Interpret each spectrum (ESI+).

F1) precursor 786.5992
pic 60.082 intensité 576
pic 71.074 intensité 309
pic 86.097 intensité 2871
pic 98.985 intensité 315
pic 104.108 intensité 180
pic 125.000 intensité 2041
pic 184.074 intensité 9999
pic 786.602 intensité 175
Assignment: Level 3: PC 36:2 | C44H84NO8P | [M+H]+. Observed at 4.3 min.
Annotated peaks: 786.602 C44H85NO8P+ (precursor) | 184.074 C5H15NO4P+ | 125.000 C2H6O4P+ | 86.097 C5H12N+ | 60.082 C3H10N+

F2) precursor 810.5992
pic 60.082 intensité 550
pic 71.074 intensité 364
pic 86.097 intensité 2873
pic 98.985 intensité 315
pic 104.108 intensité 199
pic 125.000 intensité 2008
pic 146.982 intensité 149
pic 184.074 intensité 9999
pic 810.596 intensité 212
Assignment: Lipid: PC 38:4 (C46H84NO8P, [M+H]+). Observed at 4.3 min.
Annotated peaks: 184.074 C5H15NO4P+ | 125.000 C2H6O4P+ | 86.097 C5H12N+ | 60.082 C3H10N+

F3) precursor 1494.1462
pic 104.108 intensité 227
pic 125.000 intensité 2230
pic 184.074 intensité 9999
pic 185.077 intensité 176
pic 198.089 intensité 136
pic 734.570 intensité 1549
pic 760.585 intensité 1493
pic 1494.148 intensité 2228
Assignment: No confident match or formula. Observed at 4.4 min.

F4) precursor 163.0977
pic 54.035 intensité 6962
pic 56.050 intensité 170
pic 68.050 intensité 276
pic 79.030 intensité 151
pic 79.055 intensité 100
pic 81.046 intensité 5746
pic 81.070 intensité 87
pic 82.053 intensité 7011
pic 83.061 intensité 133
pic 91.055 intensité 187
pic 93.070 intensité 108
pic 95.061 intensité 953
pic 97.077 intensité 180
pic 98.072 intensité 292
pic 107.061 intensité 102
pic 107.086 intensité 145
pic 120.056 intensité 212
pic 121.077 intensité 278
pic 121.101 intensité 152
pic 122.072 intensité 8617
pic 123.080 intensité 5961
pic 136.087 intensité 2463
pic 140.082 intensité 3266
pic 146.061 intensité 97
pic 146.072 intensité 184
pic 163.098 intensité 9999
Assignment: The ion is C8H11N4+. Confidence 1.00. Observed at 4.4 min.
Annotated peaks: 163.098 C8H11N4+ (precursor) | 136.087 C7H10N3+ | 123.080 C6H9N3+• | 122.072 C6H8N3+ | 95.061 C5H7N2+ | 81.046 C4H5N2+ | 54.035 C3H4N+

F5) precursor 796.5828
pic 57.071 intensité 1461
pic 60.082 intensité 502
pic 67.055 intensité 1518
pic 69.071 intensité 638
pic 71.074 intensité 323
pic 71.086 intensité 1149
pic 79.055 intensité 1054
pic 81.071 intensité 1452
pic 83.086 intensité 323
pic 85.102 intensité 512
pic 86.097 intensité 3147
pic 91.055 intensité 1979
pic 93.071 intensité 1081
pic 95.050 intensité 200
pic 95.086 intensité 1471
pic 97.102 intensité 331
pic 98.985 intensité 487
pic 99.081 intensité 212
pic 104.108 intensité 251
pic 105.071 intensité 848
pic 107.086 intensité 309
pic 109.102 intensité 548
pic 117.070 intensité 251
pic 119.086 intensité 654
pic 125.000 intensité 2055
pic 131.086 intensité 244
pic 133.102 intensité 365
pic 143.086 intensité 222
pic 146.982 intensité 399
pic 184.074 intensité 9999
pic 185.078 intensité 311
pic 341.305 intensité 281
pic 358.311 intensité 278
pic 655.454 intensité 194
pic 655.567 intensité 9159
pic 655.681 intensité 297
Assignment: The ion is C45H83NO8P+. Class: Glycerophospholipids. Confidence 0.94. Observed at 4.4 min.
Annotated peaks: 655.567 C43H75O4+ | 184.074 C5H15NO4P+ | 125.000 C2H6O4P+ | 119.086 C9H11+ | 109.102 C8H13+ | 105.071 C8H9+ | 98.985 H4O4P+ | 95.086 C7H11+ | 93.071 C7H9+ | 91.055 C7H7+ | 86.097 C5H12N+ | 85.102 C6H13+ | 81.071 C6H9+ | 79.055 C6H7+ | 71.086 C5H11+ | 69.071 C5H9+ | 67.055 C5H7+ | 60.082 C3H10N+ | 57.071 C4H9+

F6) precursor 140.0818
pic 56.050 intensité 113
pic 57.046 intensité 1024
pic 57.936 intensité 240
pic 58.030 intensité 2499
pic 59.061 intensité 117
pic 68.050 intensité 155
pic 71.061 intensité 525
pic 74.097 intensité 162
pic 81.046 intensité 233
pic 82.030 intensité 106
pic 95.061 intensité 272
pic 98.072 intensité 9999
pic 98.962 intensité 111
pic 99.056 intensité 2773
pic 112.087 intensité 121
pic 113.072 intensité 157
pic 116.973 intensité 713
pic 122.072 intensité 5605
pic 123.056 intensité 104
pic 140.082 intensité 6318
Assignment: The ion is C6H10N3O+. Class: Organonitrogen compounds. Confidence 1.00. Observed at 4.4 min.
Annotated peaks: 140.082 C6H10N3O+ (precursor) | 122.072 C6H8N3+ | 99.056 C4H7N2O+ | 98.072 C4H8N3+ | 71.061 C3H7N2+ | 58.030 C2H4NO+ | 57.046 C2H5N2+

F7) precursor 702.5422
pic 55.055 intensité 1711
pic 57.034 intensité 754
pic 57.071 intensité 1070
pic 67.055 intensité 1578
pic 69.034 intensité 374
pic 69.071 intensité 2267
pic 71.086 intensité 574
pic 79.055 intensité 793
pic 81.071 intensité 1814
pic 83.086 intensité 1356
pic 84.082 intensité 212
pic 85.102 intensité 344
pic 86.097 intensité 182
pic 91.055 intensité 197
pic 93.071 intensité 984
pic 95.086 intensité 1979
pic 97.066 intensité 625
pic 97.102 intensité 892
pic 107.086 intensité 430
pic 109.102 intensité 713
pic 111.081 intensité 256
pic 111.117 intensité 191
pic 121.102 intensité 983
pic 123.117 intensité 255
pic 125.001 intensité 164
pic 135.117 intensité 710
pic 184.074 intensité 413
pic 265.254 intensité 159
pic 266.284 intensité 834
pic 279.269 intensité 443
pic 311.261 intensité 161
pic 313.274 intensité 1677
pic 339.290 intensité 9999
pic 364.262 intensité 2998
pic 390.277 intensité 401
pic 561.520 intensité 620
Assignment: Lipid PE O-34:2 (C39H76NO7P, [M+H]+); chains and positions are not fixed. Confidence 0.92. Observed at 4.4 min.
Annotated peaks: 390.277 C20H41NO4P+ | 364.262 C18H39NO4P+ | 339.290 C21H39O3+ | 279.269 C19H35O+ | 184.074 C5H15NO4P+ | 135.117 C10H15+ | 121.102 C9H13+ | 109.102 C8H13+ | 107.086 C8H11+ | 97.102 C7H13+ | 97.066 C6H9O+ | 95.086 C7H11+ | 93.071 C7H9+ | 83.086 C6H11+ | 81.071 C6H9+ | 79.055 C6H7+ | 71.086 C5H11+ | 69.071 C5H9+ | 67.055 C5H7+ | 57.071 C4H9+ | 57.034 C3H5O+ | 55.055 C4H7+

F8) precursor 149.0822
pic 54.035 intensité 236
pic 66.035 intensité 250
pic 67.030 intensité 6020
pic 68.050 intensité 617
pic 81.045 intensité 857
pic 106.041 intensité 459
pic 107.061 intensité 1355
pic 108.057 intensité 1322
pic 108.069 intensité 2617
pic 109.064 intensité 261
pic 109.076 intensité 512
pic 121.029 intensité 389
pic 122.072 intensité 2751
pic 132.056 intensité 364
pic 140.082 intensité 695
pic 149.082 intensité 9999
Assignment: The ion is C7H9N4+. Confidence 1.00. Observed at 4.5 min.
Annotated peaks: 149.082 C7H9N4+ (precursor) | 132.056 C7H6N3+ | 122.072 C6H8N3+ | 109.076 C6H9N2+ | 108.069 C6H8N2+• | 108.057 C5H6N3+ | 107.061 C6H7N2+ | 106.041 C5H4N3+ | 81.045 C4H5N2+ | 68.050 C4H6N+ | 67.030 C3H3N2+ | 66.035 C4H4N+

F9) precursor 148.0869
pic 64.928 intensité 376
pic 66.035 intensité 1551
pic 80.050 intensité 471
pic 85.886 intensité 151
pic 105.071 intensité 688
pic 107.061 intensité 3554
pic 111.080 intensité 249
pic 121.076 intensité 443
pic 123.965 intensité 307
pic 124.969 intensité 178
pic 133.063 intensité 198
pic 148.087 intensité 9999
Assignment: The ion is C8H10N3+. Confidence 1.00. Observed at 4.5 min.
Annotated peaks: 148.087 C8H10N3+ (precursor) | 121.076 C7H9N2+ | 107.061 C6H7N2+ | 80.050 C5H6N+ | 66.035 C4H4N+

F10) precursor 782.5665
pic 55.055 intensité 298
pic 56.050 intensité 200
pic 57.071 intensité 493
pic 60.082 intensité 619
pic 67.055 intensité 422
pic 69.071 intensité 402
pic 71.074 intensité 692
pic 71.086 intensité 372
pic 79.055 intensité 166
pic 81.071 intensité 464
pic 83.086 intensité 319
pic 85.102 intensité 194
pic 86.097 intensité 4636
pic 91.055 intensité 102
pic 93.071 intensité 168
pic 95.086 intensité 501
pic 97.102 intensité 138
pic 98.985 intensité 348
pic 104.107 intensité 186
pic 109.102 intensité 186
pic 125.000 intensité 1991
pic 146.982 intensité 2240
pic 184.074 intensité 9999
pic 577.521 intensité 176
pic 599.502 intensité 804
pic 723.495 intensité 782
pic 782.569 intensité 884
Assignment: The ion is C42H82NNaO8P+. Class: Glycerophospholipids. Confidence 0.95. Observed at 4.5 min.
Annotated peaks: 782.569 C42H82NNaO8P+ (precursor) | 146.982 C2H5NaO4P+ | 95.086 C7H11+ | 86.097 C5H12N+ | 81.071 C6H9+ | 69.071 C5H9+ | 67.055 C5H7+ | 60.082 C3H10N+ | 57.071 C4H9+

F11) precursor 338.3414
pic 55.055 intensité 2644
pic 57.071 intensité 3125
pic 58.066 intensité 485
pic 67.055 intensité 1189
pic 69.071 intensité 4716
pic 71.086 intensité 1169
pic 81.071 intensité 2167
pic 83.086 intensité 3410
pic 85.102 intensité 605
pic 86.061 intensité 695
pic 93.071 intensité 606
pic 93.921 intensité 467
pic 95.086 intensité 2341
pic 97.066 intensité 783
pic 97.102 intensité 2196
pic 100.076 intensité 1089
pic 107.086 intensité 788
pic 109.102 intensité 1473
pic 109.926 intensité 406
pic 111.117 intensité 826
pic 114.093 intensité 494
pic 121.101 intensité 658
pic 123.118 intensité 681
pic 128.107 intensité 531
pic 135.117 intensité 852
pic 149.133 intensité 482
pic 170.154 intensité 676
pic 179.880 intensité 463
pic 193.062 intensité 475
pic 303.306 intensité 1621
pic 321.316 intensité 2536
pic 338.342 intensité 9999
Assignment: Lipid FA 22:1 amide (C22H43NO, [M+H]+), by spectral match. Class: fatty acid amide. Observed at 4.5 min.
Annotated peaks: 338.342 C22H44NO+ (precursor) | 303.306 C22H39+ | 170.154 C10H20NO+ | 149.133 C11H17+ | 135.117 C10H15+ | 123.118 C9H15+ | 121.101 C9H13+ | 114.093 C6H12NO+ | 111.117 C8H15+ | 109.102 C8H13+ | 107.086 C8H11+ | 100.076 C5H10NO+ | 97.102 C7H13+ | 97.066 C6H9O+ | 95.086 C7H11+ | 93.071 C7H9+ | 86.061 C4H8NO+ | 85.102 C6H13+ | 83.086 C6H11+ | 81.071 C6H9+ | 71.086 C5H11+ | 69.071 C5H9+ | 67.055 C5H7+ | 57.071 C4H9+ | 55.055 C4H7+

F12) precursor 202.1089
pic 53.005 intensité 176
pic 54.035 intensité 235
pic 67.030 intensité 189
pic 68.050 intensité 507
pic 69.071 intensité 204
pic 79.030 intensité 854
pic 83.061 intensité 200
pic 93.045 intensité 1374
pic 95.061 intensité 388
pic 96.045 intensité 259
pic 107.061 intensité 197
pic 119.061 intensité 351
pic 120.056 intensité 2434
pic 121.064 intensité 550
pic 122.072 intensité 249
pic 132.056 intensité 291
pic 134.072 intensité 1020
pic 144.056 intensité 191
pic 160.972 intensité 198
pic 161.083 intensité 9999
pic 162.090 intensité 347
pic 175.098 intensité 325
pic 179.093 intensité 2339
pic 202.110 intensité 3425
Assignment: The ion is C10H12N5+. Confidence 0.99. Observed at 4.6 min.
Annotated peaks: 202.110 C10H12N5+ (precursor) | 161.083 C8H9N4+ | 134.072 C7H8N3+ | 120.056 C6H6N3+ | 93.045 C5H5N2+ | 79.030 C4H3N2+ | 68.050 C4H6N+

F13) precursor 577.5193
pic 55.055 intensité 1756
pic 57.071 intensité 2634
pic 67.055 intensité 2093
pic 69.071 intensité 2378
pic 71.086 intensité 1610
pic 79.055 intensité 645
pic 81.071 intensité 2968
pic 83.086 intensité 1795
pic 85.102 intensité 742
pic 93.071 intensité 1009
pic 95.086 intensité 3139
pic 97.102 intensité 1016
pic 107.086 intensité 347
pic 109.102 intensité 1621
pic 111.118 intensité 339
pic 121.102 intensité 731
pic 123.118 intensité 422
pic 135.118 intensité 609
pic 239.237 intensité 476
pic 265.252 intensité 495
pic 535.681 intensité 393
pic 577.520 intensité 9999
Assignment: Best ion formula, uncertain: C37H69O4+. Observed at 4.6 min.
Annotated peaks: 577.520 C37H69O4+ (precursor) | 135.118 C10H15+ | 123.118 C9H15+ | 121.102 C9H13+ | 111.118 C8H15+ | 109.102 C8H13+ | 107.086 C8H11+ | 97.102 C7H13+ | 95.086 C7H11+ | 93.071 C7H9+ | 85.102 C6H13+ | 83.086 C6H11+ | 81.071 C6H9+ | 79.055 C6H7+ | 71.086 C5H11+ | 69.071 C5H9+ | 67.055 C5H7+ | 57.071 C4H9+ | 55.055 C4H7+

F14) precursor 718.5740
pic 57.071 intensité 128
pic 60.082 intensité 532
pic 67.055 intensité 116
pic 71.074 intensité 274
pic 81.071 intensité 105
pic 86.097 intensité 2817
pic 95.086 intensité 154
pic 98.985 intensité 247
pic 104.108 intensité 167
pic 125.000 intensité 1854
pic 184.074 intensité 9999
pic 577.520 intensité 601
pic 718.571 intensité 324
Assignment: Level 3: PC O-32:1 | C40H80NO7P | [M+H]+. Only the total of carbons and double bonds is known. Observed at 4.6 min.
Annotated peaks: 718.571 C40H81NO7P+ (precursor) | 184.074 C5H15NO4P+ | 125.000 C2H6O4P+ | 86.097 C5H12N+ | 60.082 C3H10N+

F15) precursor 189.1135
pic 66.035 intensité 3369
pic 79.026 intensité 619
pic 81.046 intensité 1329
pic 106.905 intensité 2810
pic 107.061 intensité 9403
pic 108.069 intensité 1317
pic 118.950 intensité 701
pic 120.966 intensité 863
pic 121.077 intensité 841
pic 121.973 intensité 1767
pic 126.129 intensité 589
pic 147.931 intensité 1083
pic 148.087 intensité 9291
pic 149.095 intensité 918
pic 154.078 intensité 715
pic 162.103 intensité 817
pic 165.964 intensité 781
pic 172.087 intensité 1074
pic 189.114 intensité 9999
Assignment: The ion is C10H13N4+. Confidence 1.00. Observed at 4.6 min.
Annotated peaks: 189.114 C10H13N4+ (precursor) | 172.087 C10H10N3+ | 162.103 C9H12N3+ | 148.087 C8H10N3+ | 121.077 C7H9N2+ | 108.069 C6H8N2+• | 107.061 C6H7N2+ | 81.046 C4H5N2+ | 66.035 C4H4N+

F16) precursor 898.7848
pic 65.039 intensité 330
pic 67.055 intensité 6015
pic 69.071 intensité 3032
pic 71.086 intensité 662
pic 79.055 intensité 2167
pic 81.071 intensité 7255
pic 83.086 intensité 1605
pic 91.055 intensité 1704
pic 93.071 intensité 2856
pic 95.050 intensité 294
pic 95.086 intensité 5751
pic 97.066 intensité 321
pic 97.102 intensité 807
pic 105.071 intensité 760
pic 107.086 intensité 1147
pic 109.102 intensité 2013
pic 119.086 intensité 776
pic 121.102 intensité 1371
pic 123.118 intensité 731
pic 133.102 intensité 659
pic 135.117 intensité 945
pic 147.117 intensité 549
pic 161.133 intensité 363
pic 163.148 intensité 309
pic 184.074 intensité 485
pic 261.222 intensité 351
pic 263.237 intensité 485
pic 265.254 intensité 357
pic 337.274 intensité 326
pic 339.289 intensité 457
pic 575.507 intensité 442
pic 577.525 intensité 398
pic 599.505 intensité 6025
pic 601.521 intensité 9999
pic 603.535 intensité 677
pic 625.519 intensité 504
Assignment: Level 3: TG 54:5 | C57H100O6 | [M+NH4]+. Observed at 4.6 min.
Annotated peaks: 601.521 C39H69O4+ | 599.505 C39H67O4+ | 575.507 C37H67O4+ | 147.117 C11H15+ | 135.117 C10H15+ | 133.102 C10H13+ | 123.118 C9H15+ | 121.102 C9H13+ | 119.086 C9H11+ | 109.102 C8H13+ | 107.086 C8H11+ | 105.071 C8H9+ | 97.102 C7H13+ | 95.086 C7H11+ | 93.071 C7H9+ | 91.055 C7H7+ | 83.086 C6H11+ | 81.071 C6H9+ | 79.055 C6H7+ | 71.086 C5H11+ | 69.071 C5H9+ | 67.055 C5H7+

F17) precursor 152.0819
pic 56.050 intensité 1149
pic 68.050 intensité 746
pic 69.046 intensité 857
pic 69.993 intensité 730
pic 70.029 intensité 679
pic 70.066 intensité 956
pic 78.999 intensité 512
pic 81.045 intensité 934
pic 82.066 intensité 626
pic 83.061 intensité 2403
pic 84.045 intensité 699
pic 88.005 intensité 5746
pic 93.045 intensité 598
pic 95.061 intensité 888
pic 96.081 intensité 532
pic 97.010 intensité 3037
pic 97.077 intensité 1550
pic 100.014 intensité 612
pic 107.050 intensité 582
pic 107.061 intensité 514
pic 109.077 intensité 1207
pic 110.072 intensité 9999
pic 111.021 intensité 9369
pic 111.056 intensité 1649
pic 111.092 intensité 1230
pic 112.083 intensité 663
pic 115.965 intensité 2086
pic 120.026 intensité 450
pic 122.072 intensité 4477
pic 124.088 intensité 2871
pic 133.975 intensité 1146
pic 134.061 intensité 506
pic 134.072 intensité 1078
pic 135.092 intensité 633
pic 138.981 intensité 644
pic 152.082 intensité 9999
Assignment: The ion is C7H10N3O+. Confidence 0.99. Observed at 4.7 min.
Annotated peaks: 152.082 C7H10N3O+ (precursor) | 134.072 C7H8N3+ | 124.088 C6H10N3+ | 122.072 C6H8N3+ | 111.056 C5H7N2O+ | 110.072 C5H8N3+ | 109.077 C6H9N2+ | 107.061 C6H7N2+ | 97.077 C5H9N2+ | 96.081 C6H10N+ | 95.061 C5H7N2+ | 93.045 C5H5N2+ | 84.045 C4H6NO+ | 83.061 C4H7N2+ | 82.066 C5H8N+ | 81.045 C4H5N2+ | 70.066 C4H8N+ | 70.029 C3H4NO+ | 69.046 C3H5N2+ | 68.050 C4H6N+ | 56.050 C3H6N+

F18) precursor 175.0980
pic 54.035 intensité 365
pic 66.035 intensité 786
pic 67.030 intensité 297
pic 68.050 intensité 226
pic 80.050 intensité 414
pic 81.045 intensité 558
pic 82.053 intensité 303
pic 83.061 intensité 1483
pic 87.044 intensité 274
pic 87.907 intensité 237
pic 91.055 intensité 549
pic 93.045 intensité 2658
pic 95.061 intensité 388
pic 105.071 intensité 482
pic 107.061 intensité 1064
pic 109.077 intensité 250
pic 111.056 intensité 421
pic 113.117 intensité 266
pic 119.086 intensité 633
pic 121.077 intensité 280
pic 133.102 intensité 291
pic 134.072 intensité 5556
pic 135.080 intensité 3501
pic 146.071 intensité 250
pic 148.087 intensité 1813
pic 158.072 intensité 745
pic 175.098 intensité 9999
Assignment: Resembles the [M+H-H2O]+ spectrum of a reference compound (CCc1noc(C2CN=CNC2)n1, m/z 163.0978); the precursor differs by +C. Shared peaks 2, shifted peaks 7. Ion formula C9H11N4+. Treat the relationship as a lead only. Observed at 4.7 min.
Annotated peaks: 175.098 C9H11N4+ (precursor) | 148.087 C8H10N3+ | 135.080 C7H9N3+• | 134.072 C7H8N3+ | 121.077 C7H9N2+ | 109.077 C6H9N2+ | 107.061 C6H7N2+ | 95.061 C5H7N2+ | 93.045 C5H5N2+ | 81.045 C4H5N2+ | 66.035 C4H4N+ | 54.035 C3H4N+

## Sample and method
Acquired on: Q Exactive Plus
Method: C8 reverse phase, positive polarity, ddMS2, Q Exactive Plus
Run type: pooled QC
Dataset: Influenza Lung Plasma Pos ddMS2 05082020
